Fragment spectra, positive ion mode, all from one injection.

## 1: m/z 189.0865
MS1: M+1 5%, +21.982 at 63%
[72.082, 3]
[84.045, 17] "C4H6NO+"
[100.076, 3]
[126.091, 19]
[129.066, 5] "C5H9N2O2+ loss of C2H4O2"
[130.049, 100] "C5H8NO3+ loss of C2H5NO"
[131.054, 3]
[143.082, 4]
[147.077, 7] "C5H11N2O3+ loss of C2H2O"
[172.060, 10]
Ion formula C7H13N2O4+; adduct and structure open. Class: Carboxylic acids and derivatives. RT = 95 s Collision energy 30.

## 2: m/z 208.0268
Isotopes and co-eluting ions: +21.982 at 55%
[55.019, 4] "C3H3O+"
[60.082, 2]
[70.923, 6]
[72.082, 4]
[73.029, 5] "C3H5O2+"
[74.006, 4]
[80.948, 7]
[82.946, 5]
[85.030, 3]
[86.033, 4]
[87.034, 3]
[88.040, 100] "C3H6NO2+"
[89.044, 3]
[89.941, 3]
[92.017, 9] "C2H6NOS+"
[102.986, 6] "C3H3O2S+"
[107.952, 2]
[112.040, 2]
[114.055, 3]
[120.011, 6] "C3H6NO2S+ loss of C3H4O3"
[120.996, 39] "C3H5O3S+ loss of C3H5NO2"
[125.034, 4]
[135.945, 2]
[148.058, 2]
[149.059, 3]
[162.022, 4] "C5H8NO3S+ loss of CH2O2"
[190.993, 4]
[208.029, 4] "C6H10NO5S+ (precursor)"
Ion formula C6H10NO5S+; adduct and structure open. Class: Carboxylic acids and derivatives. RT = 93 s Collision energy 30.

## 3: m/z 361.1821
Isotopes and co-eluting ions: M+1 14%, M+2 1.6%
[70.066, 8] "C4H8N+"
[100.051, 8] "C3H6N3O+"
[112.087, 13] "C5H10N3+"
[113.072, 2] "C5H9N2O+"
[115.087, 5] "C5H11N2O+"
[116.071, 7] "C5H10NO2+"
[130.049, 2]
[158.093, 25] "C6H12N3O2+"
[169.060, 6] "C5H7N5O2+•"
[172.109, 6] "C7H14N3O2+"
[173.092, 3] "C7H13N2O3+"
[175.118, 23]
[197.104, 3] "C8H13N4O2+"
[198.087, 4] "C6H10N6O2+•"
[215.114, 32] "C8H15N4O3+"
[216.118, 2]
[232.141, 3] "C8H18N5O3+"
[265.129, 2]
[283.141, 2] "C12H19N4O4+ loss of CH6N2O2"
[302.145, 1]
[308.135, 4] "C13H18N5O4+ loss of 2 H2O + NH3"
[313.161, 4]
[319.159, 2]
[325.159, 2]
[326.145, 4]
[331.175, 2]
[343.170, 9]
[361.184, 100] "C13H25N6O6+ (precursor)"
Ion C13H25N6O6+, likely [M+H]+ of C13H24N6O6; structure open. Class: Polypeptides. RT = 92 s Collision energy 30.

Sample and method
Species: Homo sapiens
Instrument: Agilent 6545 QTOF
Preparation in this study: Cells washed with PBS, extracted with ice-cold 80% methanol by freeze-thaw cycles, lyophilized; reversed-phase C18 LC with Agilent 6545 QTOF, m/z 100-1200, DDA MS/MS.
Sample: genotype: KDM2B knockdown (shKDM2B); material: breast cancer cells; extract: 80% methanol; strain: MDA-MB-231; chromatography: Reversed phase; Agilent InfityLab Poroshell 120 SB-C18 (100 x 2.1mm, 2.7um)
Study: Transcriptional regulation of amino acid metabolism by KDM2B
